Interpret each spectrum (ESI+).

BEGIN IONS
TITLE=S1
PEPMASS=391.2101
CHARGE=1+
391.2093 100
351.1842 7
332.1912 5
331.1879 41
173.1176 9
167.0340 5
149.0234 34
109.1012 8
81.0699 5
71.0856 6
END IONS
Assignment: Fragment formulas: 331.1879 C18H28NaO4+, 173.1176 C9H17O3+, 167.0340 C8H7O4+, 149.0234 C8H5O3+, 109.1012 C8H13+, 71.0856 C5H11+. Ion C20H32NaO6+, likely [M+Na]+ of C20H32O6; structure open. Confidence 0.93. tR 335 s.

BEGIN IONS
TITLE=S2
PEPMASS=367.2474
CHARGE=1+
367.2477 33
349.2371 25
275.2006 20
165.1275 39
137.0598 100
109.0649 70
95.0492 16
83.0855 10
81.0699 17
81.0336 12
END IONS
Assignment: Fragments: 349.2371 C21H33O4+, 165.1275 C11H17O+, 137.0598 C8H9O2+, 109.0649 C7H9O+. Composition C21H35O5+; not identified further. Possibly formed in the source. Confidence 0.99. tR 335 s.

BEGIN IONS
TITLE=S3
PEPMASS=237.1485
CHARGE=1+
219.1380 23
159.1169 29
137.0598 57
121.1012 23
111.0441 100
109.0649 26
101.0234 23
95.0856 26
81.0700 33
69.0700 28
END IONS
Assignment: Main product ions: 159.1169 C12H15+, 137.0598 C8H9O2+, 111.0441 C6H7O2+, 109.0649 C7H9O+, 81.0700 C6H9+, 69.0700 C5H9+. Composition C14H21O3+; not identified further. Confidence 1.00. tR 336 s.

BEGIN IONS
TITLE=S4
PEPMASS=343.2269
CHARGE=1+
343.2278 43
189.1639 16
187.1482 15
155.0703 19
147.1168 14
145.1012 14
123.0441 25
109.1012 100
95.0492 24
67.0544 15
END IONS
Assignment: Composition C22H31O3+; not identified further. Likely class: Prenol lipids. Confidence 1.00. tR 336 s.

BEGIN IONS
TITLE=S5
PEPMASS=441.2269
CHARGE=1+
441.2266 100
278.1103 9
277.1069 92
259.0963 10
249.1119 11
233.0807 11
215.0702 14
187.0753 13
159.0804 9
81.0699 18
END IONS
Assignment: Main product ions: 277.1069 C15H17O5+, 215.0702 C13H11O3+, 187.0753 C12H11O2+, 81.0699 C6H9+. Composition C26H33O6+; not identified further. Confidence 0.97. tR 337 s.

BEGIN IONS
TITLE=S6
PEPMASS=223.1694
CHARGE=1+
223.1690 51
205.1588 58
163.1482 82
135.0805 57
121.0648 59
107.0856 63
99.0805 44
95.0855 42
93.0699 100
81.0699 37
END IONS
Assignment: Main product ions: 163.1482 C12H19+, 107.0856 C8H11+, 93.0699 C7H9+. Composition C14H23O2+; not identified further. Confidence 1.00. tR 337 s.

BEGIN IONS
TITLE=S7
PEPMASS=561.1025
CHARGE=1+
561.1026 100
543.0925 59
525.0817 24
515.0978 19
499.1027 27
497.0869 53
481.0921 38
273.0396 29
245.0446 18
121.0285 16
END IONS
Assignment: Assigned ions: 543.0925 C29H19O11+, 497.0869 C28H17O9+, 481.0921 C28H17O8+. Composition C29H21O12+; not identified further. Confidence 0.99. tR 338 s.

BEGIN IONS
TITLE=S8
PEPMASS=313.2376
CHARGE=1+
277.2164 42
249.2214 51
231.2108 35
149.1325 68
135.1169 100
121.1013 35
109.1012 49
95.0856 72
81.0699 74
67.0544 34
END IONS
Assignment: Assigned ions: 135.1169 C10H15+, 81.0699 C6H9+. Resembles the [M+H-H2O]+ spectrum of FA 18:2;O3 (m/z 311.2217); the precursor differs by +H2. Ion formula C18H33O4+. Probably two more hydrogens (a reduced form); the site is not known. The scaffold is a hypothesis. tR 338 s.

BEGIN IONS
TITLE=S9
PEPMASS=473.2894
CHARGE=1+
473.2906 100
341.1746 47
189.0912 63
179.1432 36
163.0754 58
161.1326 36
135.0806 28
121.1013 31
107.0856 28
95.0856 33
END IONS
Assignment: Peaks explained: 341.1746 C21H25O4+, 189.0912 C12H13O2+, 179.1432 C12H19O+, 163.0754 C10H11O2+, 161.1326 C12H17+, 95.0856 C7H11+. Composition C28H41O6+; not identified further. Confidence 1.00. tR 339 s.

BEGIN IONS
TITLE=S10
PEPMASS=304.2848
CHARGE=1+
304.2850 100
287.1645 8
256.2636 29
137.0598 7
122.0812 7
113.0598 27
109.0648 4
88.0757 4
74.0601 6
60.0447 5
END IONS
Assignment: Peaks explained: 256.2636 C16H34NO+, 122.0812 C4H12NO3+, 113.0598 C6H9O2+, 74.0601 C3H8NO+. Composition C17H38NO3+; not identified further. Likely class: Organonitrogen compounds. Confidence 0.99. tR 339 s.

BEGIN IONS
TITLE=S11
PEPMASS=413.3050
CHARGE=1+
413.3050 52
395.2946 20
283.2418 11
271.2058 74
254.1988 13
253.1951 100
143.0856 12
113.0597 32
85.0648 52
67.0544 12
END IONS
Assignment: Fragments: 271.2058 C19H27O+, 253.1951 C19H25+. Composition C27H41O3+; not identified further. Likely class: Steroids and steroid derivatives. Confidence 0.99. tR 340 s.

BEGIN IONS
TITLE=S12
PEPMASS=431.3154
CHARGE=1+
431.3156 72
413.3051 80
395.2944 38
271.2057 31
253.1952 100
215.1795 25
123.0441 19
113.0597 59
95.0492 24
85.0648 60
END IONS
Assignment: Fragment formulas: 413.3051 C27H41O3+, 253.1952 C19H25+. Best ion formula, uncertain: C27H43O4+. Likely class: Steroids and steroid derivatives. Confidence 0.81. tR 340 s.

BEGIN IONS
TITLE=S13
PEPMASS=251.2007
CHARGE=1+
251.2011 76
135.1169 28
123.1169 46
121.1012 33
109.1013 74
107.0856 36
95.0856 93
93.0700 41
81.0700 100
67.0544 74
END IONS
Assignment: Fragments: 95.0856 C7H11+, 81.0700 C6H9+. Composition C16H27O2+; not identified further. Likely class: Fatty Acyls. Confidence 1.00. tR 341 s.

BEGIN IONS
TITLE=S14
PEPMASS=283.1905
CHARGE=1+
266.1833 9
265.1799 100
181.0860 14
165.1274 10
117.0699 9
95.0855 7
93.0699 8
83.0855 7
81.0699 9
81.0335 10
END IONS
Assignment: Assigned ions: 265.1799 C16H25O3+, 181.0860 C10H13O3+, 165.1274 C11H17O+. Ion C16H27O4+, likely [M+H]+ of C16H26O4; structure open. Confidence 0.96. tR 341 s.

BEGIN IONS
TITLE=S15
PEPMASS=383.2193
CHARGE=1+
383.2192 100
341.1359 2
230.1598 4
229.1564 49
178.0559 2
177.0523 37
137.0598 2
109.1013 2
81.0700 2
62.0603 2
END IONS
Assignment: Main product ions: 229.1564 C14H22NaO+, 177.0523 C8H10NaO3+, 109.1013 C8H13+, 81.0700 C6H9+. Ion C22H32NaO4+, likely [M+Na]+ of C22H32O4; structure open. Confidence 0.97. tR 341 s.

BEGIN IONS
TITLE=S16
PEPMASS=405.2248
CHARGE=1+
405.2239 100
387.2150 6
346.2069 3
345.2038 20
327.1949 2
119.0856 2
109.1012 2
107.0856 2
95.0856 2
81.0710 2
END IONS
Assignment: Fragments: 387.2150 C21H32NaO5+, 345.2038 C19H30NaO4+. Ion C21H34NaO6+, likely [M+Na]+ of C21H34O6; structure open. Likely class: Prenol lipids. Confidence 0.95. tR 342 s.

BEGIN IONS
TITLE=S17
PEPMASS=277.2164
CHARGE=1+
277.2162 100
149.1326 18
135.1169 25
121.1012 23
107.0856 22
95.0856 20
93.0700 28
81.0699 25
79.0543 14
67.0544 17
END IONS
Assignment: Peaks explained: 149.1326 C11H17+, 135.1169 C10H15+, 107.0856 C8H11+, 95.0856 C7H11+, 93.0700 C7H9+, 81.0699 C6H9+. Composition C18H29O2+; not identified further. Confidence 1.00. tR 342 s.

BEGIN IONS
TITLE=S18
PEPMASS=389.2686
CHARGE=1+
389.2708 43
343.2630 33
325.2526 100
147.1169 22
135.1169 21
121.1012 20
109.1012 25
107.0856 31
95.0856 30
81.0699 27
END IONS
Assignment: Assigned ions: 343.2630 C23H35O2+, 325.2526 C23H33O+, 107.0856 C8H11+. Composition C24H37O4+; not identified further. Confidence 0.99. tR 342 s.

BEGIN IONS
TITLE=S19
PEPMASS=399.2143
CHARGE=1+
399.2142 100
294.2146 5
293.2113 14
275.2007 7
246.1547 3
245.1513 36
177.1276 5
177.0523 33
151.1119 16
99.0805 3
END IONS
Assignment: Fragment formulas: 245.1513 C14H22NaO2+, 177.0523 C8H10NaO3+, 151.1119 C10H15O+. Ion C22H32NaO5+, likely [M+Na]+ of C22H32O5; structure open. Confidence 0.97. tR 343 s.

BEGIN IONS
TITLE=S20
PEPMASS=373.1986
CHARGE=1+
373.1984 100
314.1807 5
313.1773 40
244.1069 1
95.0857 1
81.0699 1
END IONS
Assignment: Ion C20H30NaO5+, likely [M+Na]+ of C20H30O5; structure open. Confidence 0.99. tR 343 s.
Candidates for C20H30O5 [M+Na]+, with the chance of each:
  CCC=CCC1C(=O)C=CC1(CCCCCCCC(=O)O)OC(C)=O 0.09
  CCC=CCC1=C(CCCCC(CCC(=O)O)OC(C)=O)CCC1=O 0.05
  other 0.86

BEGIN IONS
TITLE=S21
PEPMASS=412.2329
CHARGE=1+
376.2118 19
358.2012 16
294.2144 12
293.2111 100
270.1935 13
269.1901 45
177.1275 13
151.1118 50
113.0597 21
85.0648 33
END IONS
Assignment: Fragments: 376.2118 C21H30NO5+, 293.2111 C18H29O3+, 269.1901 C19H25O+, 151.1118 C10H15O+, 113.0597 C6H9O2+, 85.0648 C5H9O+. Formula only (level 4): ion C21H34NO7+; adduct uncertain. tR 344 s.

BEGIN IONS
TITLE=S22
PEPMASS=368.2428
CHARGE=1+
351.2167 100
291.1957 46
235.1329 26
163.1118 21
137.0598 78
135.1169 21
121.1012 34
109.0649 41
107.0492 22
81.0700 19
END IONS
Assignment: Fragments: 351.2167 C20H31O5+, 291.1957 C18H27O3+, 137.0598 C8H9O2+, 109.0649 C7H9O+. Composition C20H34NO5+; not identified further. Confidence 0.99. tR 344 s.

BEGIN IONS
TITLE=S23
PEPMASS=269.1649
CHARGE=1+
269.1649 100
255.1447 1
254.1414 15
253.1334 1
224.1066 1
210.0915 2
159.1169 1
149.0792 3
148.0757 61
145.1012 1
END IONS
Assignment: Neutral losses: C2H7N (dimethylamine or ethylamine) to 224.1066. Neutral formula C17H20N2O ([M+H]+); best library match Michler`s ketone, SMILES CN(C)c1ccc(C(=O)c2ccc(N(C)C)cc2)cc1. Compound class: Benzenoids > Benzene and substituted derivatives. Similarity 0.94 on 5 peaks. tR 344 s.

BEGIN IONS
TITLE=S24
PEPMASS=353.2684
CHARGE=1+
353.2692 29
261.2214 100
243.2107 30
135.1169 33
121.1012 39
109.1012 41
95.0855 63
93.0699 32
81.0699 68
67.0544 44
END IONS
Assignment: Assigned ions: 261.2214 C18H29O+, 95.0855 C7H11+, 81.0699 C6H9+, 67.0544 C5H7+. Composition C21H37O4+; not identified further. Likely class: Fatty Acyls. Confidence 1.00. tR 344 s.

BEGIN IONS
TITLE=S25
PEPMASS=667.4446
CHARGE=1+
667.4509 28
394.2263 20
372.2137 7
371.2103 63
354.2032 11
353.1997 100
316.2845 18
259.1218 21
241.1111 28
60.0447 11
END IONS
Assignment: Unknown. tR 345 s.

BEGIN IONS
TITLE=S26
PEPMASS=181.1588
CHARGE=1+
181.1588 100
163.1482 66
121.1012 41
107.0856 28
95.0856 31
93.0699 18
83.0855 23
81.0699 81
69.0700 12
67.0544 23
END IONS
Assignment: Peaks explained: 163.1482 C12H19+, 107.0856 C8H11+, 95.0856 C7H11+, 83.0855 C6H11+, 81.0699 C6H9+, 67.0544 C5H7+. Composition C12H21O+; not identified further. Confidence 1.00. tR 345 s.

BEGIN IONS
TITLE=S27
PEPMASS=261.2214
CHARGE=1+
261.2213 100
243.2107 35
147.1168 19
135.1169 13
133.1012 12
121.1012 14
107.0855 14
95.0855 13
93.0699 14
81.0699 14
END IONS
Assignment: Fragment formulas: 243.2107 C18H27+, 147.1168 C11H15+, 93.0699 C7H9+. Composition C18H29O+; not identified further. Confidence 1.00. May be an in-source fragment of S24. tR 346 s.

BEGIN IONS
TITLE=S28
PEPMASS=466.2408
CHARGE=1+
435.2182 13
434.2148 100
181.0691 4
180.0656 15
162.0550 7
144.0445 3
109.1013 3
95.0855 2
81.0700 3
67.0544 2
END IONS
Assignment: Unknown. tR 346 s.

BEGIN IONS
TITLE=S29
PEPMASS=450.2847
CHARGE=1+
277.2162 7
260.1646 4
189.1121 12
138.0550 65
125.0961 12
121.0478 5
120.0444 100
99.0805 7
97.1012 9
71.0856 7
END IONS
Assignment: Fragment formulas: 138.0550 C7H8NO2+, 125.0961 C8H13O+, 120.0444 C7H6NO+. Ion C25H40NO6+, likely [M+H]+ of C25H39NO6; structure open. Confidence 0.95. tR 346 s.

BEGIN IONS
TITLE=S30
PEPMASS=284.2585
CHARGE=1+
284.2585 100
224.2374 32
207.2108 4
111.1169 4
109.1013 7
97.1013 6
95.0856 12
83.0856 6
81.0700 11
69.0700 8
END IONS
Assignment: Main product ions: 224.2374 C15H30N+, 95.0856 C7H11+. Ion C17H34NO2+, likely [M+H]+ of C17H33NO2; structure open. Confidence 0.80. tR 347 s.

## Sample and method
Organism: Alternaria
MS platform: Q Exactive
Preparation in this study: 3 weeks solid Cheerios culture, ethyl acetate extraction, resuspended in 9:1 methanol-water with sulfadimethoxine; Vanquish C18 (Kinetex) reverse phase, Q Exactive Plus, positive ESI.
Extract: ethyl acetate
Method: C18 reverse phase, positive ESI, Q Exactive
Material: fungal culture extract
Time: 3 weeks
Dataset: Chemical and Genetic Fungal Diversity
